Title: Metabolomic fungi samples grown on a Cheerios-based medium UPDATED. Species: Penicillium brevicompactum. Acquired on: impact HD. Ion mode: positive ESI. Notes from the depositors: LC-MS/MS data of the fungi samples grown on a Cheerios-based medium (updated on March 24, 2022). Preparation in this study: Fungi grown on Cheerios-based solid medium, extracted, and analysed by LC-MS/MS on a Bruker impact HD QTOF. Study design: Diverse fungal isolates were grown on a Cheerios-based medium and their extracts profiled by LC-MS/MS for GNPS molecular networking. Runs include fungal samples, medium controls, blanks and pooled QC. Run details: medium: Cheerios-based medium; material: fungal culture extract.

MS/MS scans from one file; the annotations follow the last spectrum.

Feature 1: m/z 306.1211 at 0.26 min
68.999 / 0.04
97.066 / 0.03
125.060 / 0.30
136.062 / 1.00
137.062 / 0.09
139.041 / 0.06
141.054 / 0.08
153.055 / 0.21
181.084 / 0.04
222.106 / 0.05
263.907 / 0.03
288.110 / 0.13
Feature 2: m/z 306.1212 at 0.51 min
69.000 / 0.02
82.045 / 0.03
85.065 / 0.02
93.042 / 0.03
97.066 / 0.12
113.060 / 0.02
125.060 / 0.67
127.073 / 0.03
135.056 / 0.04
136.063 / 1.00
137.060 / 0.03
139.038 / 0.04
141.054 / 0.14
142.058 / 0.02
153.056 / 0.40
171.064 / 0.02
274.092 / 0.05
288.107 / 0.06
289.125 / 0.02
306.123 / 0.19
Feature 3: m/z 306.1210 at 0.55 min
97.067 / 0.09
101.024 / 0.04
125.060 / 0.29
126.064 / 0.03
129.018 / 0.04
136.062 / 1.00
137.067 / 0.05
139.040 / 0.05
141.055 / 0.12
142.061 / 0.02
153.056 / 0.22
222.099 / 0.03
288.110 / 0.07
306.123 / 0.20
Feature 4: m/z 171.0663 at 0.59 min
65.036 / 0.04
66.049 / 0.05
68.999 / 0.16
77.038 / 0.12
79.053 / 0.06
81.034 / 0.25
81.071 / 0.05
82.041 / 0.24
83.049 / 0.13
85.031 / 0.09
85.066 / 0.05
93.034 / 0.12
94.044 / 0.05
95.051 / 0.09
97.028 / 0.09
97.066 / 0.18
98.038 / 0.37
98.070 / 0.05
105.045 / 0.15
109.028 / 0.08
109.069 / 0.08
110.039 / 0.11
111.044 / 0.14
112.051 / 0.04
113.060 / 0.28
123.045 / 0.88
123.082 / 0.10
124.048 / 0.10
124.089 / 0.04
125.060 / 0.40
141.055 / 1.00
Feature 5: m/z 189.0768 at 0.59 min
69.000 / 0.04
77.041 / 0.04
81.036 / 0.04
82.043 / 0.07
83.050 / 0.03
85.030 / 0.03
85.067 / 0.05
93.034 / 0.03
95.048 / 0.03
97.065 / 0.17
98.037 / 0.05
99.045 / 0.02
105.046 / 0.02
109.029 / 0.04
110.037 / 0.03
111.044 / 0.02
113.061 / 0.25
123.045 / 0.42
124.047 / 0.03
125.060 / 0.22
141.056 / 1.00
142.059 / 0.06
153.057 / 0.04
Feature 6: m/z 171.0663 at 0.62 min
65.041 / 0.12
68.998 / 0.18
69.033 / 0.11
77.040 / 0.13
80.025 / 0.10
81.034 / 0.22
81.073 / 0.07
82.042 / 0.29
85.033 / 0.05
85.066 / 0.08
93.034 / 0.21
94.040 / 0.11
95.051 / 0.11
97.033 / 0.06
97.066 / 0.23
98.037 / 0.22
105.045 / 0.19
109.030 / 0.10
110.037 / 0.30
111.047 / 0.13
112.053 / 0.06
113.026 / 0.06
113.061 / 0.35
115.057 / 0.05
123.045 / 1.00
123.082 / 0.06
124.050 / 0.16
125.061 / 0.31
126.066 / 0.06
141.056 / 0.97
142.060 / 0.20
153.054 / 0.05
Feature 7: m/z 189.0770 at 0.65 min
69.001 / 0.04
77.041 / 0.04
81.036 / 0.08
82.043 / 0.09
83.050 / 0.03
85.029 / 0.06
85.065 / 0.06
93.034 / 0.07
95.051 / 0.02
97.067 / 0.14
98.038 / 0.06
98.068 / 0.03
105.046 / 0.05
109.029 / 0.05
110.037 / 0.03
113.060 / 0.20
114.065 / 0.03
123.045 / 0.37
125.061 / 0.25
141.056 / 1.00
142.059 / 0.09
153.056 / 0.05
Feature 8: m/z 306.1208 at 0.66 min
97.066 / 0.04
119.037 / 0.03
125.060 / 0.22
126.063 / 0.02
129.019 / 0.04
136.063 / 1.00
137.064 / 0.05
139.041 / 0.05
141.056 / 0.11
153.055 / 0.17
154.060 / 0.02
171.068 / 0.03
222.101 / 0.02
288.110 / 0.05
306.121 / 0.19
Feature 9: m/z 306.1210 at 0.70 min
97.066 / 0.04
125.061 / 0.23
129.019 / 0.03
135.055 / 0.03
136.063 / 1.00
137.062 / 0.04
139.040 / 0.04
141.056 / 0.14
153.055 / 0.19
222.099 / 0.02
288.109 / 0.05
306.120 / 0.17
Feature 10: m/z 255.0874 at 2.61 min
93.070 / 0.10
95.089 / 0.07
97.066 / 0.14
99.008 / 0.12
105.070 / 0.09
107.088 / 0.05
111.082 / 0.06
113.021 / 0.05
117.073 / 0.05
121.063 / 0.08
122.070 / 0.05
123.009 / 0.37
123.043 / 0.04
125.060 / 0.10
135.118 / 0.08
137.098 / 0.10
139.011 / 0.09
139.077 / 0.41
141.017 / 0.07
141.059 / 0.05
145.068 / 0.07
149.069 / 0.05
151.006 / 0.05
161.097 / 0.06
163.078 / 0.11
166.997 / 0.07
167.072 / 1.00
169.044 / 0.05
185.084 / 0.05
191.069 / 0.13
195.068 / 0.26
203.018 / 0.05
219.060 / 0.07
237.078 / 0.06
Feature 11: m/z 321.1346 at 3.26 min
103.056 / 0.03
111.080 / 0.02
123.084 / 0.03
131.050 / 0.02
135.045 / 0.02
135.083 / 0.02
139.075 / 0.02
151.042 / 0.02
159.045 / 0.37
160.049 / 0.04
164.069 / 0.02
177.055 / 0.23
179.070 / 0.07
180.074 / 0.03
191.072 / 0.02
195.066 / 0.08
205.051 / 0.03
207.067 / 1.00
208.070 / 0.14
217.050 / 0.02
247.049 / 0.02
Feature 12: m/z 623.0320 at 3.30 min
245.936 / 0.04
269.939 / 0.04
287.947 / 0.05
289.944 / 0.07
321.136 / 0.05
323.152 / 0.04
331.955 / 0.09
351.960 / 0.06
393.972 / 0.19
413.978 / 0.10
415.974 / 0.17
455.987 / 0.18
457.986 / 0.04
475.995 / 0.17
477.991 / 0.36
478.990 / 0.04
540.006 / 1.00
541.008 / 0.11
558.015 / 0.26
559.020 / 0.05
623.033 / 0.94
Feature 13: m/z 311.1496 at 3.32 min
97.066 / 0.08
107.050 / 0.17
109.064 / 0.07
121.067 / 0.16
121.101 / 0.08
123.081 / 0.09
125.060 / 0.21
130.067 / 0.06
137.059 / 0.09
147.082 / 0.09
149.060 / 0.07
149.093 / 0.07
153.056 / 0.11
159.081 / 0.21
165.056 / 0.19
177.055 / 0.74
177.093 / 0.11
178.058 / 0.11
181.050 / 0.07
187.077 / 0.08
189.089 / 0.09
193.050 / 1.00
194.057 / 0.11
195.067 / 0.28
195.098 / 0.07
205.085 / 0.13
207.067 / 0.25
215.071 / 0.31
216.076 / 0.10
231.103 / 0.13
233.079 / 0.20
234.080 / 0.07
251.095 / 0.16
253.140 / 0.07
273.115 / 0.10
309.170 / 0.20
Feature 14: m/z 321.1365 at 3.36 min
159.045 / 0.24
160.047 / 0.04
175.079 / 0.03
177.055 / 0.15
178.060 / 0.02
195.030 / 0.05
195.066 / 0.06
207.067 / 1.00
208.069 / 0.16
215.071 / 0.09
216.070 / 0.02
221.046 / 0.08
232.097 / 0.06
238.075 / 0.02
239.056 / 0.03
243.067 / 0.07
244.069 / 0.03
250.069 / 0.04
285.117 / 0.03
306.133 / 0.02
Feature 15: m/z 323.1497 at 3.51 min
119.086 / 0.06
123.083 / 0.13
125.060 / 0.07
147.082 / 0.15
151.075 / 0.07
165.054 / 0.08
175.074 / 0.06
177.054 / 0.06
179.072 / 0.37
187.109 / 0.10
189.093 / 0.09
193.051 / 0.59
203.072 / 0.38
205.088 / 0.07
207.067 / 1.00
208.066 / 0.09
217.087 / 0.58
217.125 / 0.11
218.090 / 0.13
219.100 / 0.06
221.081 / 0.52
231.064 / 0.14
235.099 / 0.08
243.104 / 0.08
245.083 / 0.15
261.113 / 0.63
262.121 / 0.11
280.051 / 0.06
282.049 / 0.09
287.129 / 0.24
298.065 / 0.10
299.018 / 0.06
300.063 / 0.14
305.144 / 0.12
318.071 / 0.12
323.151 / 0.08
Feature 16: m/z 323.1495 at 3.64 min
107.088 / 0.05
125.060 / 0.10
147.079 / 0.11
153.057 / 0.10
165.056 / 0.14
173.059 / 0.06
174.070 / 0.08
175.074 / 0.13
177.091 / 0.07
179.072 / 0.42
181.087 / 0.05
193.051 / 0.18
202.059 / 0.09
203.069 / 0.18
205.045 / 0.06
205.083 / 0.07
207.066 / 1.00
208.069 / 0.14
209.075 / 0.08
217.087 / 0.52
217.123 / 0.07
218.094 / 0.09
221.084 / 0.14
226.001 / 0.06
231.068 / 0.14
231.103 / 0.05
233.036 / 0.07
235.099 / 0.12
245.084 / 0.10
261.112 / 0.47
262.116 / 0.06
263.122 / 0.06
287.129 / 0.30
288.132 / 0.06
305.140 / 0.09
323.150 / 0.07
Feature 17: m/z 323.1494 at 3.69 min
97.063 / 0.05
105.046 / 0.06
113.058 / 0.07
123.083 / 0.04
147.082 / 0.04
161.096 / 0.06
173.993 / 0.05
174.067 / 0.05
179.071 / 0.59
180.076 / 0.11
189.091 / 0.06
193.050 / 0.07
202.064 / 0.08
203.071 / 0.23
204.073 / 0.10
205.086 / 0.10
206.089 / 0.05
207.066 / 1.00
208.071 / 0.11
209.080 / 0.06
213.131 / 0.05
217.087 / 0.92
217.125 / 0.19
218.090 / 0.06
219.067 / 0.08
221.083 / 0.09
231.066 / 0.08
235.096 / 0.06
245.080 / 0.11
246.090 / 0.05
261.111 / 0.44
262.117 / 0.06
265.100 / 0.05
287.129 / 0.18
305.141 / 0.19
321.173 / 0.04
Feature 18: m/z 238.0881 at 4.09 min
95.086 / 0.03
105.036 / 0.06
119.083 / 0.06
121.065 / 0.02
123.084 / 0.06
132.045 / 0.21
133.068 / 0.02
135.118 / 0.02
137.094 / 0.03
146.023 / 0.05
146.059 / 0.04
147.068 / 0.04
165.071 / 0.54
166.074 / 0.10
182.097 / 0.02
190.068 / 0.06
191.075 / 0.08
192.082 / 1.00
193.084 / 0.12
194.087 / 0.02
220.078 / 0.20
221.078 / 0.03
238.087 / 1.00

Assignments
1 (306.1211): C13H16N5O4+; most likely C13H15N5O4 as [M+H]+. No structure assigned.
Chance of each structure for C13H15N5O4 [M+H]+: COC1=CC(=O)OC1(O)C(C)Cn1cnc2c(N)ncnc21 (in silico), p=0.15; not listed, p=0.85
Peak assignments: 288.110 C13H14N5O3+ (H2O lost); 153.055 C8H9O3+; 125.060 C7H9O2+
2 (306.1212): C13H16N5O4+; most likely C13H15N5O4 as [M+H]+. No structure assigned. Confidence 0.90.
Chance of each structure for C13H15N5O4 [M+H]+: COC1=CC(=O)OC1(O)C(C)Cn1cnc2c(N)ncnc21 (in silico), p=0.15; not listed, p=0.85
Peak assignments: 306.123 C13H16N5O4+ precursor; 153.056 C8H9O3+; 136.063 C5H6N5+; 135.056 C7H7N2O+; 125.060 C7H9O2+; 97.066 C6H9O+
3 (306.1210): C13H16N5O4+; most likely C13H15N5O4 as [M+H]+. No structure assigned. Confidence 0.90.
Chance of each structure for C13H15N5O4 [M+H]+: COC1=CC(=O)OC1(O)C(C)Cn1cnc2c(N)ncnc21 (in silico), p=0.15; not listed, p=0.85
Peak assignments: 306.123 C13H16N5O4+ precursor; 288.110 C13H14N5O3+ (H2O lost); 153.056 C8H9O3+; 141.055 C7H9O3+; 139.040 C7H7O3+; 125.060 C7H9O2+; 97.067 C6H9O+
4 (171.0663): C8H11O4+; most likely C8H10O4 as [M+H]+. No structure assigned.
Peak assignments: 141.055 C7H9O3+ (CH2O lost); 125.060 C7H9O2+ (CH2O2 lost); 113.060 C6H9O2+ (C2H2O2 lost); 111.044 C6H7O2+ (C2H4O2 lost); 97.066 C6H9O+ (C2H2O3 lost); 95.051 C6H7O+ (C2H4O3 lost); 93.034 C6H5O+ (C2H6O3 lost); 85.066 C5H9O+ (C3H2O3 lost); 83.049 C5H7O+ (C3H4O3 lost); 81.071 C6H9+ (C2H2O4 lost); 81.034 C5H5O+ (C3H6O3 lost); 79.053 C6H7+ (C2H4O4 lost); 77.038 C6H5+ (C2H6O4 lost)
5 (189.0768): C8H13O5+; most likely C8H12O5 as [M+H]+. No structure assigned. Confidence 0.99.
Peak assignments: 141.056 C7H9O3+ (CH4O2 lost); 125.060 C7H9O2+ (CH2O2 + H2O lost); 113.061 C6H9O2+ (C2H4O3 lost); 97.065 C6H9O+ (C2H4O4 lost)
6 (171.0663): C8H11O4+; most likely C8H10O4 as [M+H]+. No structure assigned.
Peak assignments: 153.054 C8H9O3+ (H2O lost); 141.056 C7H9O3+ (CH2O lost); 125.061 C7H9O2+ (CH2O2 lost); 113.061 C6H9O2+ (C2H2O2 lost); 109.030 C6H5O2+ (C2H6O2 lost); 97.066 C6H9O+ (C2H2O3 lost); 95.051 C6H7O+ (C2H4O3 lost); 93.034 C6H5O+ (C2H6O3 lost); 85.066 C5H9O+ (C3H2O3 lost); 81.034 C5H5O+ (C3H6O3 lost); 77.040 C6H5+ (C2H6O4 lost); 69.033 C4H5O+; 68.998 C3HO2+
7 (189.0770): C8H13O5+; most likely C8H12O5 as [M+H]+. No structure assigned. Confidence 0.99.
Peak assignments: 153.056 C8H9O3+ (2 H2O lost); 141.056 C7H9O3+ (CH4O2 lost); 125.061 C7H9O2+ (CH2O2 + H2O lost); 113.060 C6H9O2+ (C2H4O3 lost); 109.029 C6H5O2+ (C2H8O3 lost); 93.034 C6H5O+ (C2H8O4 lost); 85.065 C5H9O+; 85.029 C4H5O2+
8 (306.1208): C13H16N5O4+; most likely C13H15N5O4 as [M+H]+. No structure assigned. Confidence 0.90.
Chance of each structure for C13H15N5O4 [M+H]+: COC1=CC(=O)OC1(O)C(C)Cn1cnc2c(N)ncnc21 (in silico), p=0.15; not listed, p=0.85
Peak assignments: 306.121 C13H16N5O4+ precursor; 288.110 C13H14N5O3+ (H2O lost); 153.055 C8H9O3+; 141.056 C7H9O3+; 139.041 C7H7O3+; 125.060 C7H9O2+; 97.066 C6H9O+
9 (306.1210): C13H16N5O4+; most likely C13H15N5O4 as [M+H]+. No structure assigned. Confidence 0.91.
Chance of each structure for C13H15N5O4 [M+H]+: COC1=CC(=O)OC1(O)C(C)Cn1cnc2c(N)ncnc21 (in silico), p=0.15; not listed, p=0.85
Peak assignments: 306.120 C13H16N5O4+ precursor; 288.109 C13H14N5O3+ (H2O lost); 153.055 C8H9O3+; 141.056 C7H9O3+; 136.063 C5H6N5+; 125.061 C7H9O2+; 97.066 C6H9O+
10 (255.0874): C12H15O6+; most likely C12H14O6 as [M+H]+. No structure assigned.
Peak assignments: 237.078 C12H13O5+ (H2O lost); 195.068 C10H11O4+ (C2H4O2 lost); 167.072 C9H11O3+ (C3H4O3 lost); 139.077 C8H11O2+; 137.098 C9H13O+; 125.060 C7H9O2+; 111.082 C7H11O+; 105.070 C8H9+; 99.008 C4H3O3+; 97.066 C6H9O+; 93.070 C7H9+
11 (321.1346): C17H20O6, [M+H]+: mycophenolic acid or an isomer (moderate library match). COc1c(C)c2c(c(O)c1CC=C(C)CCC(=O)O)C(=O)OC2.
Peak assignments: 207.067 C11H11O4+; 195.066 C10H11O4+; 179.070 C10H11O3+; 177.055 C10H9O3+; 159.045 C10H7O2+; 131.050 C9H7O+
12 (623.0320): No confident match or formula.
13 (311.1496): C16H23O6+; most likely C16H22O6 as [M+H]+. No structure assigned.
Peak assignments: 251.095 C13H15O5+ (C3H8O lost); 231.103 C14H15O3+ (C2H8O3 lost); 215.071 C13H11O3+ (C3H12O3 lost); 207.067 C11H11O4+; 195.067 C10H11O4+; 193.050 C10H9O4+; 181.050 C9H9O4+; 177.093 C11H13O2+; 177.055 C10H9O3+; 165.056 C9H9O3+; 159.081 C11H11O+; 153.056 C8H9O3+; 149.060 C9H9O2+; 147.082 C10H11O+; 125.060 C7H9O2+; 123.081 C8H11O+; 107.050 C7H7O+; 97.066 C6H9O+
14 (321.1365): Level 3: C17H20O6 | [M+H]+ | mycophenolic acid or isomer | COc1c(C)c2c(c(O)c1CC=C(C)CCC(=O)O)C(=O)OC2.
Peak assignments: 207.067 C11H11O4+; 195.066 C10H11O4+; 177.055 C10H9O3+; 159.045 C10H7O2+
15 (323.1497): C17H23O6+; most likely C17H22O6 as [M+H]+. No structure assigned.
Peak assignments: 323.151 C17H23O6+ precursor; 287.129 C17H19O4+ (2 H2O lost); 261.113 C15H17O4+ (C2H6O2 lost); 245.083 C14H13O4+ (C3H10O2 lost); 243.104 C15H15O3+ (C2H8O3 lost); 235.099 C13H15O4+ (C4H8O2 lost); 221.081 C12H13O4+; 217.125 C14H17O2+; 217.087 C13H13O3+; 207.067 C11H11O4+; 205.088 C12H13O3+; 203.072 C12H11O3+; 193.051 C10H9O4+; 189.093 C12H13O2+; 179.072 C10H11O3+; 165.054 C9H9O3+; 147.082 C10H11O+; 125.060 C7H9O2+; 119.086 C9H11+
16 (323.1495): C17H23O6+; most likely C17H22O6 as [M+H]+. No structure assigned.
Peak assignments: 323.150 C17H23O6+ precursor; 305.140 C17H21O5+ (H2O lost); 287.129 C17H19O4+ (2 H2O lost); 261.112 C15H17O4+ (C2H6O2 lost); 245.084 C14H13O4+ (C3H10O2 lost); 235.099 C13H15O4+ (C4H8O2 lost); 231.103 C14H15O3+ (C3H8O3 lost); 217.123 C14H17O2+; 217.087 C13H13O3+; 207.066 C11H11O4+; 193.051 C10H9O4+; 181.087 C10H13O3+; 179.072 C10H11O3+; 177.091 C11H13O2+; 165.056 C9H9O3+; 153.057 C8H9O3+; 125.060 C7H9O2+
17 (323.1494): C17H23O6+; most likely C17H22O6 as [M+H]+. No structure assigned. Confidence 0.91.
Peak assignments: 305.141 C17H21O5+ (H2O lost); 287.129 C17H19O4+ (2 H2O lost); 235.096 C13H15O4+ (C4H8O2 lost); 221.083 C12H13O4+; 219.067 C12H11O4+; 217.087 C13H13O3+; 207.066 C11H11O4+; 205.086 C12H13O3+; 203.071 C12H11O3+; 193.050 C10H9O4+; 189.091 C12H13O2+; 179.071 C10H11O3+; 147.082 C10H11O+
18 (238.0881): C15H11NO2, [M+H]+: Viridicatin or an isomer (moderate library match). c1ccc(-c2c(O)c(=O)[nH]c3ccccc23)cc1. Class: Organoheterocyclic compounds > Quinolines and derivatives.
Peak assignments: 238.087 C15H12NO2+ precursor; 220.078 C15H10NO+ (H2O lost); 192.082 C14H10N+ (CH2O2 lost); 182.097 C13H12N+ (C2O2 lost); 165.071 C13H9+ (C2H3NO2 lost); 132.045 C8H6NO+
